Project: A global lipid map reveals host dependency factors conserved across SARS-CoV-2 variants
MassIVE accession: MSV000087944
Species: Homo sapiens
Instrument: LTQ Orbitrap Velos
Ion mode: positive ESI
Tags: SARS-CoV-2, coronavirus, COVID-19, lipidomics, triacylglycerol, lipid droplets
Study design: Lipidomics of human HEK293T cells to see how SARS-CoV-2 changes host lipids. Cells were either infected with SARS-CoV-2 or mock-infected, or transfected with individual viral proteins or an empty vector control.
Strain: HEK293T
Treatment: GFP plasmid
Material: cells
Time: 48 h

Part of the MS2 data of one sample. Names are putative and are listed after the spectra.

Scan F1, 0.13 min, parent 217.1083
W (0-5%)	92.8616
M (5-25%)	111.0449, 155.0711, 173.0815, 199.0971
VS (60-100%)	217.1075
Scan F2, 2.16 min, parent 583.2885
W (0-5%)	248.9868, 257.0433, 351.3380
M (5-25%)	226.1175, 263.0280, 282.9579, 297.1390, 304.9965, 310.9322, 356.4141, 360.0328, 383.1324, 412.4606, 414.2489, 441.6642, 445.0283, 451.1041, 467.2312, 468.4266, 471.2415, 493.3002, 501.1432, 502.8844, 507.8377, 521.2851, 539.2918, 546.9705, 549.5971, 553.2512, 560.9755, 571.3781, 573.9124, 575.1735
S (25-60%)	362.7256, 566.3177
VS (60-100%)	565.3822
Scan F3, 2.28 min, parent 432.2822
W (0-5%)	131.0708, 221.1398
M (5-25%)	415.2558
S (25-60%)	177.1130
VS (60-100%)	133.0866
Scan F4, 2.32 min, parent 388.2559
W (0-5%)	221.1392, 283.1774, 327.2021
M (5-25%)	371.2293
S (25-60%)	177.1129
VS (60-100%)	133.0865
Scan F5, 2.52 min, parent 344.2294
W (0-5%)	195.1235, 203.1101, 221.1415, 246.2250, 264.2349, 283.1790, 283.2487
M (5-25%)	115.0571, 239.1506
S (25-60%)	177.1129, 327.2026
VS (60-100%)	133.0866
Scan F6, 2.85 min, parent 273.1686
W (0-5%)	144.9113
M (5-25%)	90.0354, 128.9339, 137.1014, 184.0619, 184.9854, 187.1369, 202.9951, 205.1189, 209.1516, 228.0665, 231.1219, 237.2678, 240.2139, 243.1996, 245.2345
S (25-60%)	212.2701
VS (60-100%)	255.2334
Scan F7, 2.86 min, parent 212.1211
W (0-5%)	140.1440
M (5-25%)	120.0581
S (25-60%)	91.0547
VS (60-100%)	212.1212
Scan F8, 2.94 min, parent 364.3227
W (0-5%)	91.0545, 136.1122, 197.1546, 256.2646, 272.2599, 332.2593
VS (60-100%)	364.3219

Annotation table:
F1 (217.1083): Formula C10H16O5 ([M+H]+), rings plus double bonds: 3. No structure assigned.
Peak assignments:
  m/z 111.0449 C6H7O2+
  m/z 155.0711 C8H11O3+
  m/z 173.0815 C8H13O4+
  m/z 199.0971 C10H15O4+
  m/z 217.1075 precursor
F2 (583.2885): No annotation.
F3 (432.2822): Best structure, with high confidence: Nonaethylene glycol, OCCOCCOCCOCCOCCOCCOCCOCCOCCO (C18H38O10, [M+NH4]+). Likely class: Organooxygen compounds.
Peak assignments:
  m/z 133.0866 C6H13O3+
  m/z 177.1130 C8H17O4+
  m/z 221.1398 C10H21O5+
  m/z 415.2558 C18H39O10+
Chance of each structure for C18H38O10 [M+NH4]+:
  0.92 Nonaethylene glycol, OCCOCCOCCOCCOCCOCCOCCOCCOCCO
  0.08 something else
F4 (388.2559): Best structure, with high confidence: Octaethylene glycol, OCCOCCOCCOCCOCCOCCOCCOCCO (C16H34O9, [M+NH4]+). Likely class: Organooxygen compounds. (p = 0.92).
Peak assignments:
  m/z 133.0865 C6H13O3+
  m/z 177.1129 C8H17O4+
  m/z 327.2021 C14H31O8+
  m/z 371.2293 C16H35O9+
Chance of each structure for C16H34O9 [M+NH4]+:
  0.92 Octaethylene glycol, OCCOCCOCCOCCOCCOCCOCCOCCO
  0.08 something else
F5 (344.2294): Best structure, with high confidence: heptaethylene glycol, OCCOCCOCCOCCOCCOCCOCCO (C14H30O8, [M+NH4]+). Likely class: Organooxygen compounds.
Peak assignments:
  m/z 133.0866 C6H13O3+
  m/z 177.1129 C8H17O4+
  m/z 239.1506 C10H23O6+
  m/z 327.2026 C14H31O8+
Chance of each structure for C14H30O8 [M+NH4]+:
  0.98 heptaethylene glycol, OCCOCCOCCOCCOCCOCCOCCO
  0.02 something else
F6 (273.1686): Unassigned.
F7 (212.1211): Likely formula C12H18ClN ([M+H]+, ion C12H19ClN+). Likely class: Benzene and substituted derivatives. (p = 0.98).
Peak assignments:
  m/z 91.0547 C7H7+
  m/z 120.0581 C5H11ClN+
  m/z 212.1212 precursor
Chance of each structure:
  0.41 Mefenorex, CC(Cc1ccccc1)NCCCCl as [M+H]+
  0.05 benzyl-(2-chloroethyl)-ethyl-methylazanium, CC[N+](C)(CCCl)Cc1ccccc1 as [M]+
  0.54 something else
F8 (364.3227): Likely formula C23H42NO2 ([M]+, ion C23H42NO2+). Likely class: Benzene and substituted derivatives.
Peak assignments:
  m/z 91.0545 C7H7+
  m/z 136.1122 C9H14N+
  m/z 197.1546 C12H21O2+
  m/z 256.2646 C16H34NO+
  m/z 272.2599 C16H34NO2+
  m/z 364.3219 precursor
Chance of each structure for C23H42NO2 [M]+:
  0.27 benzoxonium chloride, CCCCCCCCCCCC[N+](CCO)(CCO)Cc1ccccc1
  0.09 C[N+](C)(CCCCCCCCCCCCC(O)CO)Cc1ccccc1 (in silico)
  0.64 something else
